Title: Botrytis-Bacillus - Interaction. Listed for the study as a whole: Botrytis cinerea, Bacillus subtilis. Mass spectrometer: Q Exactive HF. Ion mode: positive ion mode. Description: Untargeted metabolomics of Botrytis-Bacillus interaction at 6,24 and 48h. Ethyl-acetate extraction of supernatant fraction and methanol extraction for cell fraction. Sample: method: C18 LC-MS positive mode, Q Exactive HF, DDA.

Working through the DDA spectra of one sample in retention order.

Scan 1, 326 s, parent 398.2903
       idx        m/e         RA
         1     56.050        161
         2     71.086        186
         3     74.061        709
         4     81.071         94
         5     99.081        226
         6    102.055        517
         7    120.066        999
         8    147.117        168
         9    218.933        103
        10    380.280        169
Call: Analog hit: 3-hydroxyhexadecanoyl threonine | CCCCCCCCCCCCCC(O)CC(=O)NC(C(=O)O)C(C)O | [M+H-H2O]+ | delta +42.0106 | +C2H2O. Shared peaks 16, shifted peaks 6. Ion formula C22H40NO5+. The scaffold is a hypothesis.
Peak assignments: 56.050 C3H6N+ | 71.086 C5H11+ | 74.061 C3H8NO+ | 81.071 C6H9+ | 99.081 C6H11O+ | 102.055 C4H8NO2+ | 120.066 C4H10NO3+ | 380.280 C22H38NO4+ (H2O lost)

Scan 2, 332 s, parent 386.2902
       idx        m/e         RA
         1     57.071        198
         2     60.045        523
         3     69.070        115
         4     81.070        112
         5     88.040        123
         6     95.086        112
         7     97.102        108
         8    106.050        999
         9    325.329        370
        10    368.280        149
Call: Likely formula C21H39NO5 ([M+H]+, ion C21H40NO5+). Likely class: Carboxylic acids and derivatives.
Peak assignments: 57.071 C4H9+ | 60.045 C2H6NO+ | 69.070 C5H9+ | 81.070 C6H9+ | 88.040 C3H6NO2+ | 95.086 C7H11+ | 97.102 C7H13+ | 106.050 C3H8NO3+ | 368.280 C21H38NO4+ (H2O lost)

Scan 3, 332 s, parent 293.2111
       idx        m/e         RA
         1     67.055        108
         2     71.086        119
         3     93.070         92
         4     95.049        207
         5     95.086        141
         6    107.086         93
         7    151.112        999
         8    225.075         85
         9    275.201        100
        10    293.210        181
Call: Ion formula C18H29O3+; adduct and structure open.
Peak assignments: 67.055 C5H7+ | 71.086 C5H11+ | 93.070 C7H9+ | 95.049 C6H7O+ | 95.086 C7H11+ | 107.086 C8H11+ | 151.112 C10H15O+ | 275.201 C18H27O2+ (H2O lost) | 293.210 precursor

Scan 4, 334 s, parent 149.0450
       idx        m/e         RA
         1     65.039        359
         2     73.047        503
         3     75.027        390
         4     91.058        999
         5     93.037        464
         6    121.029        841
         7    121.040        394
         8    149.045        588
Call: Not annotated.

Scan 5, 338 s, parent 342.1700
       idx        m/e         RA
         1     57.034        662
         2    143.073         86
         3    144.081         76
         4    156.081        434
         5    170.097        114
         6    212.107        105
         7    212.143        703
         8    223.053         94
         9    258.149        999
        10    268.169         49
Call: Ion formula C20H24NO4+; adduct and structure open.
Peak assignments: 57.034 C3H5O+ | 144.081 C10H10N+ | 156.081 C11H10N+ | 170.097 C12H12N+ | 212.107 C14H14NO+ | 212.143 C15H18N+ | 258.149 C16H20NO2+ (C4H4O2 lost)

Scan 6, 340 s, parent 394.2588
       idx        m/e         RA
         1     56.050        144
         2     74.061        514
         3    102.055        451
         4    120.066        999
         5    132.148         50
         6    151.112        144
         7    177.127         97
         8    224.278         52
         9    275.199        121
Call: Likely formula C22H35NO5 ([M+H]+, ion C22H36NO5+).
Peak assignments: 56.050 C3H6N+ | 74.061 C3H8NO+ | 102.055 C4H8NO2+ | 120.066 C4H10NO3+ | 151.112 C10H15O+ | 177.127 C12H17O+

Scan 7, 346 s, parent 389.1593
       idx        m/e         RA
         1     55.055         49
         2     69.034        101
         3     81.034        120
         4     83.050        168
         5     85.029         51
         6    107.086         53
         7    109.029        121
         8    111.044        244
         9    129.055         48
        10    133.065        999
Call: Ion formula C21H25O7+; adduct and structure open.
Peak assignments: 55.055 C4H7+ | 69.034 C4H5O+ | 81.034 C5H5O+ | 83.050 C5H7O+ | 85.029 C4H5O2+ | 107.086 C8H11+ | 109.029 C6H5O2+ | 111.044 C6H7O2+ | 129.055 C6H9O3+ | 133.065 C9H9O+

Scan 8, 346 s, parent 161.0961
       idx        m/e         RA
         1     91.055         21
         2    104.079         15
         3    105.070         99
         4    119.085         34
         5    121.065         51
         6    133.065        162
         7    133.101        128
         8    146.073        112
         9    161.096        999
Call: Ion formula C11H13O+; adduct and structure open.
Peak assignments: 91.055 C7H7+ (C4H6O lost) | 105.070 C8H9+ (C3H4O lost) | 119.085 C9H11+ (C2H2O lost) | 121.065 C8H9O+ (C3H4 lost) | 133.065 C9H9O+ (C2H4 lost) | 133.101 C10H13+ (CO lost) | 146.073 C10H10O+• | 161.096 precursor

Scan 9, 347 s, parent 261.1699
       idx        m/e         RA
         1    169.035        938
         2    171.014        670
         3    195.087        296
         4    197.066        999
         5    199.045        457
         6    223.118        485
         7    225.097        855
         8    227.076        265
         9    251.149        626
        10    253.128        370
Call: Not annotated.

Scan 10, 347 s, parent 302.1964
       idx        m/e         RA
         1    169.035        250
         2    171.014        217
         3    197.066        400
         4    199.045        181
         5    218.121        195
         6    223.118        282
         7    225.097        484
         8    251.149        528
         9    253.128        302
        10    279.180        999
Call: Not annotated.

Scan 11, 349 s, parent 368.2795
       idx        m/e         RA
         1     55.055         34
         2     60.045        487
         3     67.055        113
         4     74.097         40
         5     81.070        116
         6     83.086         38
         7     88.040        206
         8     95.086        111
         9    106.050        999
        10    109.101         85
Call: Ion formula C21H38NO4+; adduct and structure open. Likely class: Carboxylic acids and derivatives.
Peak assignments: 60.045 C2H6NO+ | 67.055 C5H7+ | 74.097 C4H12N+ | 81.070 C6H9+ | 88.040 C3H6NO2+ | 95.086 C7H11+ | 106.050 C3H8NO3+ | 109.101 C8H13+

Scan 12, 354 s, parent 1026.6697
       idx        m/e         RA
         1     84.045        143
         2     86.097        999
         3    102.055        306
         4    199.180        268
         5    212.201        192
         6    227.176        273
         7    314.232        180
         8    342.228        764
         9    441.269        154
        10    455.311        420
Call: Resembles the [M+H]+ spectrum of Surfactin A (CC(C)CCCCCCCC1CC(=O)NC(CCC(=O)O)C(=O)NC(CC(C)C)C(=O)NC(CC(C)C)C(=O)NC(C(C)C)C(=O)NC(CC(=O)O)C(=O)NC(CC(C)C)C(=O)NC(CC(C)C)C(=O)O1, m/z 1008.6591); the precursor differs by +H2O. 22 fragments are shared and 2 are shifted. That gives C51H92N7O14+. The formula is firmer than the structure.
Peak assignments: 84.045 C4H6NO+ | 86.097 C5H12N+ | 102.055 C4H8NO2+ | 199.180 C11H23N2O+ | 212.201 C13H26NO+ | 227.176 C12H23N2O2+ | 314.232 C17H32NO4+ | 342.228 C18H32NO5+

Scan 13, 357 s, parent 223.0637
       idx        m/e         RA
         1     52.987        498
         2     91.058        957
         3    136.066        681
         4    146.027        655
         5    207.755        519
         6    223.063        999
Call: No annotation.

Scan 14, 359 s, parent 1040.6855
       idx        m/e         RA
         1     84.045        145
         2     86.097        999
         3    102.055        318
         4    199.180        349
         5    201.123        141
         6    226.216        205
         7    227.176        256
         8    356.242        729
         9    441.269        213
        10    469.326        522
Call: Ion formula C52H94N7O14+; adduct and structure open. Likely class: Carboxylic acids and derivatives.
Peak assignments: 84.045 C4H6NO+ | 86.097 C5H12N+ | 102.055 C4H8NO2+ | 199.180 C11H23N2O+ | 201.123 C9H17N2O3+ | 227.176 C12H23N2O2+ | 356.242 C17H32N4O4+• | 441.269 C16H37N6O8+

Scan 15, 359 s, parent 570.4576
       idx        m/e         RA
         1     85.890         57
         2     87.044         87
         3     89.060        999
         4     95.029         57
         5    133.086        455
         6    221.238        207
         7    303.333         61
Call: Likely formula C29H60O9 ([M+NH4]+, ion C29H64NO9+). Likely class: Organooxygen compounds.
Ranked candidates for C29H60O9 [M+NH4]+: 26% CCCCCCCCCCCC(C)OCCOCCOCCOCCOCCOCCOCCOCCO | 14% CCCCCCCCCCCCCOCCOCCOCCOCCOCCOCCOCCOCCO | 4% CCCCCCCCCCC(CC)OCCOCCOCCOCCOCCOCCOCCOCCO (in silico) | 3% CCCCCCC(CCCCCC)OCCOCCOCCOCCOCCOCCOCCOCCO (in silico) | 53% other
Peak assignments: 87.044 C4H7O2+ | 89.060 C4H9O2+ | 133.086 C6H13O3+

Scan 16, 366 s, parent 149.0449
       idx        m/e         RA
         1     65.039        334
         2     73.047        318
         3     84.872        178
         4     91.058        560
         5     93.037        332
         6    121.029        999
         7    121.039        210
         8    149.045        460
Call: Not annotated.

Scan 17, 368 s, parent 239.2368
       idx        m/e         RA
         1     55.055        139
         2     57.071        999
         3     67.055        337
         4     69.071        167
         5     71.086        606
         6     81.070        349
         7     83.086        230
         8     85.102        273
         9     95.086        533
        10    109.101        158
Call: Ion formula C16H31O+; adduct and structure open.
Peak assignments: 55.055 C4H7+ | 57.071 C4H9+ | 67.055 C5H7+ | 69.071 C5H9+ | 71.086 C5H11+ | 81.070 C6H9+ | 83.086 C6H11+ | 85.102 C6H13+ | 95.086 C7H11+ | 109.101 C8H13+

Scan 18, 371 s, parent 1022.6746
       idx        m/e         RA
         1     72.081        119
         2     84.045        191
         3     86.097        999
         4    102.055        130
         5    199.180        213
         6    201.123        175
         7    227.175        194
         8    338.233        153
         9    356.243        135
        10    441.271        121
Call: [M+H]+ of Surfactin B (C52H91N7O13); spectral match. CC(C)CCCCCCCCC1CC(=O)NC(CCC(=O)O)C(=O)NC(CC(C)C)C(=O)NC(CC(C)C)C(=O)NC(C(C)C)C(=O)NC(CC(=O)O)C(=O)NC(CC(C)C)C(=O)NC(CC(C)C)C(=O)O1 Chain, branch and double-bond positions are not determined. Compound class: Organic acids and derivatives > Peptidomimetics.
Peak assignments: 84.045 C4H6NO+ | 86.097 C5H12N+ | 102.055 C4H8NO2+ | 199.180 C11H23N2O+ | 201.123 C9H17N2O3+ | 227.175 C12H23N2O2+ | 338.233 C19H32NO4+ | 356.243 C19H34NO5+

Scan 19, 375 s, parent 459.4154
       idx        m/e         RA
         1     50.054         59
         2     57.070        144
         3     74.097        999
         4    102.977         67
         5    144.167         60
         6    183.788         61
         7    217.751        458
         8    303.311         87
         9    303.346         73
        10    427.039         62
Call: No confident match or formula.

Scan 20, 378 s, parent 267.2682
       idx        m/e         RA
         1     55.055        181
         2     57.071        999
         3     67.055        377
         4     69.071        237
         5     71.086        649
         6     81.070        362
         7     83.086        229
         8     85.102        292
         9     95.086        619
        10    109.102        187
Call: Ion formula C18H35O+; adduct and structure open. Likely class: Fatty Acyls.
Peak assignments: 55.055 C4H7+ | 57.071 C4H9+ | 67.055 C5H7+ | 69.071 C5H9+ | 71.086 C5H11+ | 81.070 C6H9+ | 83.086 C6H11+ | 85.102 C6H13+ | 95.086 C7H11+ | 109.102 C8H13+

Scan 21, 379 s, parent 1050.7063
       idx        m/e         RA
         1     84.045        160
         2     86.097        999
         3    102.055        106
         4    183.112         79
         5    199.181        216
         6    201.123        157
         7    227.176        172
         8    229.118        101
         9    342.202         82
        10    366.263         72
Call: Likely formula C54H95N7O13 ([M+H]+, ion C54H96N7O13+). Likely class: Peptidomimetics.
Ranked candidates for C54H95N7O13 [M+H]+: 19% CC(C)CCCCCCCCCC1CC(=O)NC(CCC(=O)O)C(=O)NC(CC(C)C)C(=O)NC(CC(C)C)C(=O)NC(CC(C)C)C(=O)NC(CC(=O)O)C(=O)NC(CC(C)C)C(=O)NC(CC(C)C)C(=O)O1 (in silico) | 3% [Ile4,7]Surfactin, CCCCCCCCCCCCC1CC(=O)NC(CCC(=O)O)C(=O)NC(CC(C)C)C(=O)NC(CC(C)C)C(=O)NC(C(C)CC)C(=O)NC(CC(=O)O)C(=O)NC(CC(C)C)C(=O)NC(C(C)CC)C(=O)O1 | 78% other
Peak assignments: 84.045 C4H6NO+ | 86.097 C5H12N+ | 102.055 C4H8NO2+ | 199.181 C11H23N2O+ | 201.123 C9H17N2O3+ | 227.176 C12H23N2O2+ | 229.118 C10H17N2O4+ | 366.263 C17H32N7O2+

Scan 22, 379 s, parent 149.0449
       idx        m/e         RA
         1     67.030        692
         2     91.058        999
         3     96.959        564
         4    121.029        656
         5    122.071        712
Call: Not annotated.

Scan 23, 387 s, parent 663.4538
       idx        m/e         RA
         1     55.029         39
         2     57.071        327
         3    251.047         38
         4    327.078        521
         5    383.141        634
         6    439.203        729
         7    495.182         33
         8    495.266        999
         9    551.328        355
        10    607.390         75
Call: No confident match or formula.

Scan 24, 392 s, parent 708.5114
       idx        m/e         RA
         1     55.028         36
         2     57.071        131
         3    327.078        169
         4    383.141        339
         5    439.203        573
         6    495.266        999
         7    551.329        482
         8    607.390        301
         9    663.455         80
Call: Unassigned.

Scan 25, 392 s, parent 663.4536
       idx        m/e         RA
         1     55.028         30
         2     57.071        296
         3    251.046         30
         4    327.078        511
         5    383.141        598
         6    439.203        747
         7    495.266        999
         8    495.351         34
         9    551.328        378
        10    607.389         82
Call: Unassigned.

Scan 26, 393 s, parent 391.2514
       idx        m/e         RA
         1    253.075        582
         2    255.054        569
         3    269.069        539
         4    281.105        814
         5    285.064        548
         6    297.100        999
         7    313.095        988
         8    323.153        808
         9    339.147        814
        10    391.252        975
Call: Not annotated.

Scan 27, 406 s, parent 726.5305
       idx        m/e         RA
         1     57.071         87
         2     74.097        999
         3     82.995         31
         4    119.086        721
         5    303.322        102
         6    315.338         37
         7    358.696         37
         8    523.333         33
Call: Unknown.

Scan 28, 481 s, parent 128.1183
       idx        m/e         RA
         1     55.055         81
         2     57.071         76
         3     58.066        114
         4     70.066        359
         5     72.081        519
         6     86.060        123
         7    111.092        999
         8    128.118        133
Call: Likely formula C6H13N3 ([M+H]+, ion C6H14N3+).
Peak assignments: 55.055 C4H7+ (C2H7N3 lost) | 57.071 C4H9+ (C2H5N3 lost) | 58.066 C3H8N+ (C3H6N2 lost) | 70.066 C4H8N+ (C2H6N2 lost) | 72.081 C4H10N+ (C2H4N2 lost) | 111.092 C6H11N2+ (NH3 lost) | 128.118 precursor
